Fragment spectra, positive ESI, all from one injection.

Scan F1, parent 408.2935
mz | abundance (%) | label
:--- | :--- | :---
81.072 | 40 | 
93.071 | 6 | 
95.086 | 25 | C7H11+
107.087 | 6 | C8H11+
109.102 | 18 | C8H13+
119.018 | 6 | 
121.102 | 24 | C9H13+
123.118 | 15 | C9H15+
135.116 | 15 | 
136.043 | 100 | C4H10NO2S+
137.133 | 18 | C10H17+
149.133 | 27 | C11H17+
161.134 | 5 | 
163.149 | 11 | C12H19+
177.163 | 5 | 
189.164 | 5 | C14H21+
191.179 | 10 | 
203.180 | 8 | C15H23+
205.196 | 5 | C15H25+
217.196 | 8 | C16H25+
273.256 | 14 | 
408.293 | 64 | C24H42NO2S+ (precursor)
Result: Likely formula C24H41NO2S ([M+H]+, ion C24H42NO2S+). Class: Prenol lipids. Estimated probability 0.96. Eluted at 8.1 min.
Structure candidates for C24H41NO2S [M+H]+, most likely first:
33% COC(=O)C(N)CSCC=C(C)CCC=C(C)CCC=C(C)CCC=C(C)C
5% COC(=O)C(CS)NCC=C(C)CCC=C(C)CCC=C(C)CCC=C(C)C
3% COC(=O)C(N)CSC(C=C(C)CCC=C(C)C)CC=C(C)CCC=C(C)C
59% none of these

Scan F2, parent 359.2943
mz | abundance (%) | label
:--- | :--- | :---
81.071 | 22 | C6H9+
95.086 | 11 | C7H11+
109.103 | 20 | 
121.102 | 31 | C9H13+
123.122 | 16 | 
135.118 | 31 | C10H15+
147.125 | 14 | 
149.133 | 15 | C11H17+
150.135 | 11 | 
151.114 | 12 | 
163.149 | 59 | C12H19+
175.144 | 11 | 
177.162 | 16 | 
181.121 | 17 | 
205.189 | 11 | 
209.152 | 15 | 
249.186 | 28 | C16H25O2+
263.200 | 14 | C17H27O2+
323.271 | 17 | 
341.282 | 18 | 
342.292 | 15 | C24H38O+•
359.296 | 100 | C24H39O2+ (precursor)
Result: Ion formula C24H39O2+; adduct and structure open. Estimated probability 1.00. Eluted at 8.1 min.
Structure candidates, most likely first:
7% Lithocholic acid, CC(CCC(=O)O)C1CCC2C3CCC4CC(O)CCC4(C)C3CCC12C as [M+H-H2O]+
5% CC(CCC(=O)O)C1CCC2C3CCC4C=CCCC4(C)C3CCC12C as [M+H]+
4% 5beta-Chol-2-en-24-oic Acid, CC(CCC(=O)O)C1CCC2C3CCC4CC=CCC4(C)C3CCC12C as [M+H]+
3% CC(CCC(=O)O)C1CCC2C3CCC45CC4CCC5(C)C3CCC12C as [M+H]+
81% none of these

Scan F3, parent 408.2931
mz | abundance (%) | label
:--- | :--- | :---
81.071 | 35 | 
95.086 | 18 | C7H11+
107.086 | 10 | C8H11+
109.102 | 20 | C8H13+
111.117 | 5 | C8H15+
119.017 | 7 | 
121.101 | 24 | C9H13+
123.117 | 10 | C9H15+
135.118 | 11 | 
136.043 | 100 | C4H10NO2S+
137.044 | 5 | 
137.133 | 17 | C10H17+
149.132 | 28 | C11H17+
161.135 | 7 | 
163.149 | 8 | C12H19+
177.161 | 7 | 
191.181 | 5 | 
203.178 | 5 | 
205.196 | 8 | C15H25+
217.193 | 8 | 
273.259 | 11 | C20H33+
408.293 | 53 | C24H42NO2S+ (precursor)
Result: Likely formula C24H41NO2S ([M+H]+, ion C24H42NO2S+). Estimated probability 0.96. Eluted at 8.2 min.
Structure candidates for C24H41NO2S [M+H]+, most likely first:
33% COC(=O)C(N)CSCC=C(C)CCC=C(C)CCC=C(C)CCC=C(C)C
5% COC(=O)C(CS)NCC=C(C)CCC=C(C)CCC=C(C)CCC=C(C)C
3% COC(=O)C(N)CSC(C=C(C)CCC=C(C)C)CC=C(C)CCC=C(C)C
59% none of these

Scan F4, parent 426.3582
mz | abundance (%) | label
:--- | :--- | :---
85.029 | 24 | C4H5O2+
86.033 | 1 | 
97.101 | 1 | 
144.102 | 3 | C7H14NO2+
255.159 | 1 | C14H23O4+
297.201 | 1 | 
367.281 | 2 | 
368.285 | 1 | 
426.357 | 100 | C25H48NO4+ (precursor)
Result: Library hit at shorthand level: CAR 18:1 | C25H47NO4 | [M+H]+. Eluted at 8.2 min.

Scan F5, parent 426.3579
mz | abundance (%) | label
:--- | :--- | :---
85.029 | 15 | C4H5O2+
144.102 | 2 | C7H14NO2+
265.252 | 1 | 
367.286 | 2 | C22H39O4+
368.288 | 1 | 
426.358 | 100 | C25H48NO4+ (precursor)
Result: Lipid: CAR 18:1 (C25H47NO4, [M+H]+). Eluted at 8.2 min.

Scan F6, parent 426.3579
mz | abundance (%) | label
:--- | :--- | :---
85.030 | 11 | 
86.033 | 1 | 
144.101 | 1 | 
265.253 | 1 | C18H33O+
283.188 | 1 | 
367.285 | 2 | C22H39O4+
426.358 | 100 | C25H48NO4+ (precursor)
Result: [M+H]+ of CAR 18:1, C25H47NO4 (rule-based lipid annotation). Eluted at 8.2 min.

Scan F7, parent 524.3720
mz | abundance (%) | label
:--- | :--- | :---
125.000 | 6 | C2H6O4P+
184.073 | 100 | C5H15NO4P+
185.076 | 5 | 
341.306 | 15 | C21H41O3+
524.371 | 53 | C26H55NO7P+ (precursor)
Result: Ion formula C26H55NO7P+; adduct and structure open. Class: Glycerophospholipids. Estimated probability 1.00. Eluted at 8.4 min.

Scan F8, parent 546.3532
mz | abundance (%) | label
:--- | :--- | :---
86.097 | 3 | C5H12N+
104.108 | 38 | C5H14NO+
146.982 | 7 | C2H5NaO4P+
184.074 | 8 | 
341.305 | 10 | C21H41O3+
342.311 | 3 | 
372.244 | 4 | 
443.257 | 2 | 
461.266 | 2 | 
477.226 | 4 | 
487.280 | 69 | C23H45NaO7P+
488.285 | 19 | 
489.285 | 3 | 
524.374 | 4 | 
543.349 | 10 | 
543.850 | 7 | 
544.322 | 3 | 
544.823 | 2 | 
546.353 | 100 | C26H54NNaO7P+ (precursor)
Result: [M+Na]+ of C26H54NO7P. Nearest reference: LPC 18:0; the fit is partial. The spectrum gives chain length, not branching or attachment site. Eluted at 8.5 min.

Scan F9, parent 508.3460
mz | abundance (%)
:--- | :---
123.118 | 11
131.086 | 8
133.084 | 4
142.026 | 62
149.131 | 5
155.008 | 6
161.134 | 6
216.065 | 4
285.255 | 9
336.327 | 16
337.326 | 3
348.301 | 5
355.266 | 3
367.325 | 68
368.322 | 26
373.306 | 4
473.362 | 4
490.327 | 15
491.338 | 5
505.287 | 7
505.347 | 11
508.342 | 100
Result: No confident match or formula. Eluted at 8.6 min.

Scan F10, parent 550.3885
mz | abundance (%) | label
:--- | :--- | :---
104.107 | 24 | C5H14NO+
184.073 | 88 | C5H15NO4P+
185.077 | 4 | 
258.107 | 4 | 
532.379 | 5 | C28H55NO6P+
547.365 | 3 | 
548.290 | 4 | 
550.387 | 100 | C28H57NO7P+ (precursor)
Result: Lipid: LPC 20:1 (C28H56NO7P, [M+H]+). Double-bond position and branching are not determined. Eluted at 8.7 min.

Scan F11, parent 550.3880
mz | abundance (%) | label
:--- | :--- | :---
104.108 | 24 | C5H14NO+
125.000 | 9 | C2H6O4P+
166.062 | 3 | 
184.074 | 81 | C5H15NO4P+
367.321 | 14 | C23H43O3+
368.318 | 3 | C22H42NO3+
532.378 | 6 | C28H55NO6P+
547.361 | 6 | 
548.376 | 3 | 
550.387 | 100 | C28H57NO7P+ (precursor)
Result: LPC 20:1, C28H56NO7P, [M+H]+; lysophosphatidylcholine by its class-specific fragments. Eluted at 8.7 min.

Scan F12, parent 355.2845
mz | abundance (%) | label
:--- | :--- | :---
81.072 | 14 | 
95.087 | 18 | 
109.102 | 15 | C8H13+
121.102 | 11 | C9H13+
123.117 | 10 | C9H15+
133.101 | 7 | C10H13+
135.116 | 8 | 
137.133 | 7 | C10H17+
147.117 | 8 | C11H15+
149.133 | 7 | C11H17+
161.132 | 10 | C12H17+
163.148 | 7 | C12H19+
165.164 | 7 | C12H21+
175.149 | 9 | C13H19+
179.178 | 10 | 
245.226 | 49 | C18H29+
246.229 | 9 | 
263.237 | 100 | C18H31O+
264.240 | 27 | 
337.273 | 54 | C21H37O3+
338.276 | 12 | 
355.286 | 19 | C21H39O4+ (precursor)
Result: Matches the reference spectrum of MG 18:2: C21H38O4, ion [M+H]+. Eluted at 9.0 min.

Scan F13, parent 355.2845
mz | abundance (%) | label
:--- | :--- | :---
81.071 | 15 | 
83.087 | 7 | 
95.087 | 16 | C7H11+
109.102 | 14 | C8H13+
121.102 | 11 | C9H13+
123.117 | 13 | C9H15+
133.102 | 6 | C10H13+
135.117 | 7 | C10H15+
137.133 | 8 | C10H17+
149.132 | 6 | 
161.133 | 9 | C12H17+
163.149 | 7 | C12H19+
165.164 | 6 | C12H21+
175.149 | 6 | C13H19+
179.180 | 7 | C13H23+
245.226 | 48 | C18H29+
246.230 | 7 | 
263.237 | 100 | C18H31O+
264.240 | 22 | 
337.274 | 41 | C21H37O3+
338.276 | 11 | 
355.283 | 14 | C21H39O4+ (precursor)
Result: MG 18:2, C21H38O4, [M+H]+ (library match). Eluted at 9.1 min.

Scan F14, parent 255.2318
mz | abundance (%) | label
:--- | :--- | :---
81.070 | 11 | C6H9+
85.100 | 13 | 
95.087 | 25 | 
107.083 | 12 | 
109.101 | 12 | C8H13+
111.117 | 14 | C8H15+
113.130 | 14 | 
121.104 | 23 | 
125.097 | 14 | C8H13O+
135.118 | 16 | C10H15+
137.130 | 10 | 
139.112 | 23 | C9H15O+
143.109 | 19 | 
153.127 | 19 | C10H17O+
163.149 | 15 | 
167.140 | 11 | 
171.141 | 11 | 
185.152 | 14 | 
219.210 | 97 | C16H27+
237.223 | 100 | C16H29O+
238.224 | 10 | 
255.235 | 44 | C16H31O2+ (precursor)
Result: Ion formula C16H31O2+; adduct and structure open. Estimated probability 1.00. Eluted at 9.6 min.
Structure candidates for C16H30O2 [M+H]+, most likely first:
11% 5-hexadecanolide, CCCCCCCCCCCC1CCCC(=O)O1
89% none of these

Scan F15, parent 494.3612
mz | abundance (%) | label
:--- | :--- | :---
98.984 | 1 | 
142.026 | 1 | 
155.012 | 2 | 
198.052 | 1 | C5H13NO5P+
322.346 | 27 | C22H44N+
323.351 | 7 | 
340.358 | 7 | C22H46NO+
341.361 | 1 | 
420.324 | 2 | C22H47NO4P+
451.323 | 1 | 
453.335 | 4 | 
476.352 | 5 | C25H51NO5P+
478.368 | 2 | 
494.361 | 100 | C25H53NO6P+ (precursor)
Result: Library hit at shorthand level: LPE O-20:1 | C25H52NO6P | [M+H]+. Double-bond position and branching are not determined. Eluted at 9.6 min.

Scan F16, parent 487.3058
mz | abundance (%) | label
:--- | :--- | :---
123.117 | 6 | C9H15+
135.113 | 7 | 
147.117 | 8 | C11H15+
165.053 | 6 | 
181.089 | 8 | 
197.082 | 100 | C10H13O4+
198.085 | 15 | 
221.116 | 7 | 
223.100 | 6 | 
231.099 | 7 | 
237.192 | 7 | 
245.117 | 7 | C15H17O3+
251.145 | 6 | C18H19O+
263.127 | 15 | 
291.232 | 12 | C19H31O2+
391.215 | 7 | 
461.060 | 6 | 
469.291 | 20 | 
470.299 | 7 | 
485.289 | 8 | 
485.325 | 26 | 
487.309 | 55 | C29H43O6+ (precursor)
Result: Ion formula C29H43O6+; adduct and structure open. Estimated probability 0.96. Eluted at 9.7 min.
Structure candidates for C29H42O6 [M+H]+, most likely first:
14% Kendomycin, CC1=CC(C)CCC2OC(C3=C(O)C(=O)C(C)=C4OC(O)(C=C43)C(C)CC(C)C1)C(C)C(O)C2C
86% none of these

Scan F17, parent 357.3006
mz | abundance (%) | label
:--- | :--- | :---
81.071 | 10 | C6H9+
83.087 | 7 | 
95.086 | 10 | C7H11+
97.101 | 6 | C7H13+
107.087 | 4 | 
109.104 | 4 | 
111.117 | 5 | C8H15+
121.102 | 16 | C9H13+
123.117 | 7 | C9H15+
135.118 | 14 | C10H15+
137.132 | 6 | C10H17+
149.132 | 6 | C11H17+
151.149 | 4 | C11H19+
165.162 | 3 | 
247.240 | 29 | 
248.246 | 4 | 
265.252 | 100 | C18H33O+
266.255 | 22 | 
283.262 | 10 | 
339.289 | 66 | C21H39O3+
340.293 | 15 | 
357.300 | 25 | C21H41O4+ (precursor)
Result: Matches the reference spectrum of MG 18:1: C21H40O4, ion [M+H]+. Eluted at 9.7 min.

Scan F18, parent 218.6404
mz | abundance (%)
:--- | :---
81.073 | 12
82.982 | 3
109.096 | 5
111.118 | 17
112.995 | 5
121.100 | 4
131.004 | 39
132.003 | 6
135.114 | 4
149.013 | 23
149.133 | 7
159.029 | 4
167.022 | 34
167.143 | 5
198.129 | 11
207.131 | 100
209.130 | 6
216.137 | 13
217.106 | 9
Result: Unknown. Eluted at 9.7 min.

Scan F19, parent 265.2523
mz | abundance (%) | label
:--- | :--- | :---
83.089 | 5 | 
85.059 | 2 | 
93.073 | 2 | 
95.086 | 5 | C7H11+
97.103 | 6 | 
111.122 | 3 | 
121.101 | 3 | C9H13+
122.104 | 2 | 
123.115 | 3 | 
129.128 | 2 | C8H17O+
135.117 | 3 | C10H15+
137.134 | 4 | 
151.151 | 3 | 
155.143 | 2 | C10H19O+
163.149 | 3 | C12H19+
163.988 | 2 | 
165.163 | 2 | 
206.087 | 2 | 
215.116 | 2 | 
247.242 | 20 | C18H31+
248.218 | 2 | 
265.252 | 100 | C18H33O+ (precursor)
Result: Ion formula C18H33O+; adduct and structure open. Estimated probability 1.00. Eluted at 9.8 min.

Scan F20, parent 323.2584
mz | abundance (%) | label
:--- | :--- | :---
81.073 | 18 | 
95.083 | 11 | 
99.081 | 9 | C6H11O+
111.119 | 20 | 
121.064 | 9 | 
123.115 | 11 | 
135.116 | 11 | C10H15+
149.131 | 18 | 
151.112 | 38 | C10H15O+
163.146 | 10 | 
165.139 | 15 | 
197.157 | 13 | 
203.131 | 10 | 
205.080 | 9 | 
245.220 | 12 | 
249.225 | 15 | 
263.238 | 11 | C18H31O+
277.217 | 100 | C18H29O2+
278.215 | 22 | 
281.249 | 21 | C18H33O2+
321.207 | 9 | 
321.241 | 16 | 
Result: Ion formula C20H35O3+; adduct and structure open. Estimated probability 0.98. Eluted at 9.8 min.
Structure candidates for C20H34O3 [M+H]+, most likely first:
8% CC1=CCCC2(C)OC2C(O)CC(C)(O)C=CC(C(C)C)CC1
7% ethyl 9-(5-butyl-3-methylfuran-2-yl)nonanoate, CCCCc1cc(C)c(CCCCCCCCC(=O)OCC)o1
85% none of these

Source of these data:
Sample origin: Mus musculus
Mass spectrometer: maXis
Preparation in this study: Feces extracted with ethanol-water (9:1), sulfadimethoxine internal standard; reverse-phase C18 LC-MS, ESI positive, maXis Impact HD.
This injection: treatment: high-fat diet; genotype: wild type; health: NASH, obesity, HCC; antibiotics: none; method: reverse phase C18, ESI positive, maXis Impact HD; material: feces; extract: ethanol-water (9:1); time: 11 months; strain: C57Bl/6
Data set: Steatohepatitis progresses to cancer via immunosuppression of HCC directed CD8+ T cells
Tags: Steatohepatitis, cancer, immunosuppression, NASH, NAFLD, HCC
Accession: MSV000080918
